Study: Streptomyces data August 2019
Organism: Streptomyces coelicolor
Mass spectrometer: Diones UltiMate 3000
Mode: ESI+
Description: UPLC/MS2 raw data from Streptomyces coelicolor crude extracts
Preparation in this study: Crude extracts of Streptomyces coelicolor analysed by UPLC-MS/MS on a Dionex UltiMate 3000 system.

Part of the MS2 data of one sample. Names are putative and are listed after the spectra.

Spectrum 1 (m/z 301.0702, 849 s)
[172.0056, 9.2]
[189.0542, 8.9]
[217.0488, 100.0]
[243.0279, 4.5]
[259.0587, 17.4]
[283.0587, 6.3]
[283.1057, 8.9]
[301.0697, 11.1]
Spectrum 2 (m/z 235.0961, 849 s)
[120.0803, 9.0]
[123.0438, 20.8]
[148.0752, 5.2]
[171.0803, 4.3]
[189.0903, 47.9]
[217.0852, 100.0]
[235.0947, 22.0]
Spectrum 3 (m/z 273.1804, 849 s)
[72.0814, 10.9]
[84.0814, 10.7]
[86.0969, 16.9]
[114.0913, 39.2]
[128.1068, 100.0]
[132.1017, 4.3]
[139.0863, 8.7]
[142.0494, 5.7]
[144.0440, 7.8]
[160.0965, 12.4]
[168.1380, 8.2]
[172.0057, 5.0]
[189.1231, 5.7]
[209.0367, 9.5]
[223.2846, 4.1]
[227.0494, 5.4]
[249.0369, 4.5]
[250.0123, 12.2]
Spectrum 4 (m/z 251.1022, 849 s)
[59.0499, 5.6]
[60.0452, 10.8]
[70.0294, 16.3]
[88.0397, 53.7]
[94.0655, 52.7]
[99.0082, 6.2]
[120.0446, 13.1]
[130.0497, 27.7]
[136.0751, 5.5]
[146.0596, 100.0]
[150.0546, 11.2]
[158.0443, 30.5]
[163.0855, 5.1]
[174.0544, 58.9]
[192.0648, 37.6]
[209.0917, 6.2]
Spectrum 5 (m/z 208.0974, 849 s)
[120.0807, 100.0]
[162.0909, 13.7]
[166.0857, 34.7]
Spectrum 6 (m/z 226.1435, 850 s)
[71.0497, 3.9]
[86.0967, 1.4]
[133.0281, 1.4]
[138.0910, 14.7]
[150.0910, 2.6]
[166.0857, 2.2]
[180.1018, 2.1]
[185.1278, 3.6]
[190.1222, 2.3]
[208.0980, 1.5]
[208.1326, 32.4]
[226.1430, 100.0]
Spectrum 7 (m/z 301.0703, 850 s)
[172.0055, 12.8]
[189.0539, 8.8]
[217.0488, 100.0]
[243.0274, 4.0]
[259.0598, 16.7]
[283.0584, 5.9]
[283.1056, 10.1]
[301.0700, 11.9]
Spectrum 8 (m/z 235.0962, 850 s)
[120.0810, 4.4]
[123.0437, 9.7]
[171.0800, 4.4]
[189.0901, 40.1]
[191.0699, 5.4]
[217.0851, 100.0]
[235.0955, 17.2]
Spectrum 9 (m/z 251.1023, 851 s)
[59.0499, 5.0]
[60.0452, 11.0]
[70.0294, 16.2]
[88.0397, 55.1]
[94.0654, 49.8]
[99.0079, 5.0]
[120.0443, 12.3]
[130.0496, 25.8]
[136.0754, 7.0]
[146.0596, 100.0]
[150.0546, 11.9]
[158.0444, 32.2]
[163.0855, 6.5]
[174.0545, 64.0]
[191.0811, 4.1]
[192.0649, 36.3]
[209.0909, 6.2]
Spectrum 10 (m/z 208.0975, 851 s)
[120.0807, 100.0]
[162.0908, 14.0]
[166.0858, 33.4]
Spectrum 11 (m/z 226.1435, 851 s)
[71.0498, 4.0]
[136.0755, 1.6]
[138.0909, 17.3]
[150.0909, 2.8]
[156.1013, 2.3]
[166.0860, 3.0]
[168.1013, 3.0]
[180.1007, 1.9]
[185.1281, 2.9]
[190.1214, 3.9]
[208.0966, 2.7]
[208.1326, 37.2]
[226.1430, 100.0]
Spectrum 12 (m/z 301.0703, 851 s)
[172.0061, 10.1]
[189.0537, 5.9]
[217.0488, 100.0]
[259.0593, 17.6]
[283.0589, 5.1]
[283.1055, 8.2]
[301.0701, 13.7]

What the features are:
1 (301.0702): The ion is C16H13O6+.
Annotated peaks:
- 189.0542: C11H9O3+
- 217.0488: C12H9O4+
- 243.0279: C13H7O5+
- 259.0587: C14H11O5+
- 283.0587: C16H11O5+
- 301.0697: precursor
2 (235.0961): Likely formula C13H14O4 ([M+H]+, ion C13H15O4+).
Annotated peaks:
- 123.0438: C7H7O2+
- 171.0803: C12H11O+
- 189.0903: C12H13O2+
- 217.0852: C13H13O3+
- 235.0947: precursor
3 (273.1804): Likely formula C13H24N2O4 ([M+H]+, ion C13H25N2O4+). Class: Carboxylic acids and derivatives.
Annotated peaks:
- 72.0814: C4H10N+
- 84.0814: C5H10N+
- 86.0969: C5H12N+
- 114.0913: C6H12NO+
- 128.1068: C7H14NO+
- 132.1017: C6H14NO2+
- 139.0863: C7H11N2O+
- 142.0494: C6H8NO3+
- 144.0440: C9H6NO+
- 160.0965: C7H14NO3+
- 168.1380: C10H18NO+
- 189.1231: C8H17N2O3+
Structure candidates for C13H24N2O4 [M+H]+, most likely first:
- 2-acetamido-6-(pentanoylamino)hexanoic acid, CCCCC(=O)NCCCCC(NC(C)=O)C(=O)O (0.08)
- 2-(6-acetamidohexanoylamino)-3-methylbutanoic acid, CC(=O)NCCCCCC(=O)NC(C(=O)O)C(C)C (0.08)
- something else (0.84)
4 (251.1022): [M+H]+ of C12H14N2O4; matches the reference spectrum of c1ccc(N)c(C(=O)CC(NC(C)=O)C(=O)O)c1.
Annotated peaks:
- 60.0452: C2H6NO+
- 70.0294: C3H4NO+
- 88.0397: C3H6NO2+
- 94.0655: C6H8N+ (*c1ccccc1N)
- 99.0082: C4H3O3+
- 120.0446: C7H6NO+ (*C(=O)c1ccccc1N)
- 130.0497: C5H8NO3+ (*CC(NC(C)=O)C(=O)O)
- 136.0751: C8H10NO+ (*CC(=O)c1ccccc1N)
- 146.0596: C9H8NO+
- 150.0546: C8H8NO2+
- 158.0443: C6H8NO4+ (*C(=O)CC(NC(C)=O)C(=O)O)
- 163.0855: C9H11N2O+
- 174.0544: C10H8NO2+
- 192.0648: C10H10NO3+ (*C(CC(=O)c1ccccc1N)C(=O)O)
- 209.0917: C10H13N2O3+
5 (208.0974): Level 2: N-acetylphenylalanine | C11H13NO3 | [M+H]+ | CC(=O)NC(Cc1ccccc1)C(=O)O A positional isomer or stereoisomer could give the same spectrum. Belongs to Organic acids and derivatives > Carboxylic acids and derivatives.
Annotated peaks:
- 120.0807: C8H10N+ phenylalanine immonium
- 162.0909: C10H12NO+
- 166.0857: C9H12NO2+
6 (226.1435): Likely formula C12H19NO3 ([M+H]+, ion C12H20NO3+).
Annotated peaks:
- 71.0497: C4H7O+
- 86.0967: C5H12N+
- 138.0910: C8H12NO+
- 150.0910: C9H12NO+
- 166.0857: C9H12NO2+
- 180.1018: C10H14NO2+
- 190.1222: C12H16NO+
- 208.1326: C12H18NO2+
- 226.1430: precursor
7 (301.0703): The ion is C16H13O6+.
Annotated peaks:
- 189.0539: C11H9O3+
- 217.0488: C12H9O4+
- 243.0274: C13H7O5+
- 259.0598: C14H11O5+
- 283.0584: C16H11O5+
- 301.0700: precursor
8 (235.0962): Likely formula C13H14O4 ([M+H]+, ion C13H15O4+).
Annotated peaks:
- 123.0437: C7H7O2+
- 171.0800: C12H11O+
- 189.0901: C12H13O2+
- 191.0699: C11H11O3+
- 217.0851: C13H13O3+
- 235.0955: precursor
9 (251.1023): Level 2: C12H14N2O4 | [M+H]+ | CC(=O)NC(CC(=O)c1ccccc1N)C(=O)O.
Annotated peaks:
- 60.0452: C2H6NO+
- 70.0294: C3H4NO+
- 88.0397: C3H6NO2+
- 94.0654: C6H8N+ (*c1ccccc1N)
- 99.0079: C4H3O3+
- 120.0443: C7H6NO+ (*C(=O)c1ccccc1N)
- 130.0496: C5H8NO3+ (*CC(NC(C)=O)C(=O)O)
- 136.0754: C8H10NO+ (*CC(=O)c1ccccc1N)
- 146.0596: C9H8NO+
- 150.0546: C8H8NO2+
- 158.0444: C6H8NO4+ (*C(=O)CC(NC(C)=O)C(=O)O)
- 163.0855: C9H11N2O+
- 174.0545: C10H8NO2+
- 191.0811: C10H11N2O2+
- 192.0649: C10H10NO3+ (*C(CC(=O)c1ccccc1N)C(=O)O)
- 209.0909: C10H13N2O3+
10 (208.0975): [M+H]+, C11H13NO3, CC(=O)NC(Cc1ccccc1)C(=O)O, N-acetylphenylalanine [level 2] Regioisomers cannot be ruled out by MS2. (Organic acids and derivatives / Carboxylic acids and derivatives).
Annotated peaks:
- 120.0807: C8H10N+ phenylalanine immonium
- 162.0908: C10H12NO+
- 166.0858: C9H12NO2+
11 (226.1435): Likely formula C12H19NO3 ([M+H]+, ion C12H20NO3+).
Annotated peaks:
- 71.0498: C4H7O+
- 136.0755: C8H10NO+
- 138.0909: C8H12NO+
- 150.0909: C9H12NO+
- 156.1013: C8H14NO2+
- 166.0860: C9H12NO2+
- 168.1013: C9H14NO2+
- 180.1007: C10H14NO2+
- 190.1214: C12H16NO+
- 208.1326: C12H18NO2+
- 226.1430: precursor
12 (301.0703): The ion is C16H13O6+.
Annotated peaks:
- 189.0537: C11H9O3+
- 217.0488: C12H9O4+
- 259.0593: C14H11O5+
- 283.0589: C16H11O5+
- 301.0701: precursor
